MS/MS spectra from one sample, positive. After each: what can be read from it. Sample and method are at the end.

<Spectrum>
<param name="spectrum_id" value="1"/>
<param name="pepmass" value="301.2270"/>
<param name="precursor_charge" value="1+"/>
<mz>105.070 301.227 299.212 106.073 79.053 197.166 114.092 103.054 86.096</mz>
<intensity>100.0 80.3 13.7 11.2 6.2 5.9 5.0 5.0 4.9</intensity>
<ann>"C8H9+ (loss of C11H20N2O)" "precursor" "" "" "C6H7+" "" "C6H12NO+ (loss of C13H17N)" "C8H7+ (loss of C11H22N2O)" "C5H12N+"</ann>
</Spectrum>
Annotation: Ion C19H29N2O+, likely [M+H]+ of C19H28N2O; structure open. It comes off at 575 s.
Ranked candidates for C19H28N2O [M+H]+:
  0.06 CCC12CN3CC(CC)(CN(C1)C3c1ccc(C)cc1)C2O
  0.05 CCC12CN3CC(CC)(CN(C1)C3c1ccccc1C)C2O
  0.03 CCC12CN3CC(CC)(CN(C1)C3c1cccc(C)c1)C2O
  0.86 none of these

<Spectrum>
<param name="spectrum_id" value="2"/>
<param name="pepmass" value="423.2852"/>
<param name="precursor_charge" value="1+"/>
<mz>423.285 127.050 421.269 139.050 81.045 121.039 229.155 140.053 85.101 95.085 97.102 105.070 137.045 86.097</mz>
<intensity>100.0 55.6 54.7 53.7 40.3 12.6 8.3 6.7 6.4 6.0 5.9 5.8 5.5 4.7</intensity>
<ann>"precursor" "C5H7N2O2+" "" "C6H7N2O2+" "C4H5N2+" "C6H5N2O+" "C11H21N2O3+ (loss of C12H18O2)" "" "C6H13+" "C7H11+" "C7H13+" "C8H9+" "" ""</ann>
</Spectrum>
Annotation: Level 4: C23H38N2O5 | [M+H]+. It comes off at 589 s.

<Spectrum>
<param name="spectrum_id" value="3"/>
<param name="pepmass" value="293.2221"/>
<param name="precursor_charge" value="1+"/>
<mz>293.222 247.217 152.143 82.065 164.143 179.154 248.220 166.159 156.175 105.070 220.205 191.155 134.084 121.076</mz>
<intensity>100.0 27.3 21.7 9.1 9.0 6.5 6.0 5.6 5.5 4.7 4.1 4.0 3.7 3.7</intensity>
<ann>"precursor" "C16H27N2+ (loss of CH2O2)" "C10H18N+ (loss of C7H11NO2)" "C5H8N+" "C11H18N+ (loss of C6H11NO2)" "C11H19N2+ (loss of C6H10O2)" "" "C11H20N+ (loss of C6H9NO2)" "C10H22N+ (loss of C7H7NO2)" "C8H9+ (loss of C9H20N2O2)" "C15H26N+ (loss of C2H3NO2)" "C12H19N2+ (loss of C5H10O2)" "C8H10N2+•" "C7H9N2+ (loss of C10H20O2)"</ann>
</Spectrum>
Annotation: The ion is C17H29N2O2+. It comes off at 586 s.

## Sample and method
Sample origin: Pseudoalteromonas
Instrument: impact II
Sample: extract: fresh (wet) material; material: bacterial culture from coral isolate
Tags: microbeMAAST, Burkholderia, Virbrio
